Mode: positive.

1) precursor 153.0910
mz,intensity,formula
93.070,100,C7H9+ loss of C2H4O2
135.081,75,C9H11O+ loss of H2O
107.085,70,C8H11+ loss of CH2O2
95.049,50,C6H7O+ loss of C3H6O
153.091,44,C9H13O2+ (precursor)
79.054,32,C6H7+ loss of C3H6O2
111.080,28,C7H11O+ loss of C2H2O
55.018,9,C3H3O+ loss of C6H10O
91.054,8,C7H7+ loss of C2H6O2
67.054,8,C5H7+ loss of C4H6O2
83.086,6,C6H11+ loss of C3H2O2
71.049,4,C4H7O+ loss of C5H6O
125.096,4,C8H13O+ loss of CO
81.033,4,
109.065,4,
83.049,4,
135.132,3,
107.049,3,
Result: Ion formula C9H13O2+; adduct and structure open. Estimated probability 1.00.

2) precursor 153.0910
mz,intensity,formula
135.081,100,C9H11O+ loss of H2O
153.091,77,C9H13O2+ (precursor)
107.086,29,C8H11+ loss of CH2O2
93.070,26,C7H9+ loss of C2H4O2
79.054,23,C6H7+ loss of C3H6O2
97.065,14,C6H9O+ loss of C3H4O
135.117,14,
109.101,12,C8H13+ loss of CO2
95.086,11,C7H11+ loss of C2H2O2
111.080,10,C7H11O+ loss of C2H2O
130.982,4,
117.070,4,C9H9+ loss of 2 H2O
69.070,4,
91.055,4,
83.049,3,
81.070,3,
125.112,3,
105.070,3,
Result: Ion formula C9H13O2+; adduct and structure open. Estimated probability 1.00.

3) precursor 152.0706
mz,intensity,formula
134.060,100,C8H8NO+ loss of H2O
106.065,26,C7H8N+ loss of CH2O2
152.070,25,C8H10NO2+ (precursor)
107.959,14,
96.019,14,
107.049,4,C7H7O+ loss of CH3NO
110.060,4,C6H8NO+ loss of C2H2O
124.014,4,
69.008,4,
86.060,3,
118.963,3,
70.024,2,
Result: C8H10NO2+; most likely C8H9NO2 as [M+H]+. No structure assigned. Estimated probability 0.93.
Possible structures for C8H9NO2 [M+H]+ (probability): N-Methylanthranilic Acid, CNc1ccccc1C(=O)O, p=0.09; 2-Amino-3-methylbenzoic acid, Cc1cccc(C(=O)O)c1N, p=0.05; Indoline-5,6-diol, Oc1cc2c(cc1O)NCC2, p=0.05; none of these, p=0.81
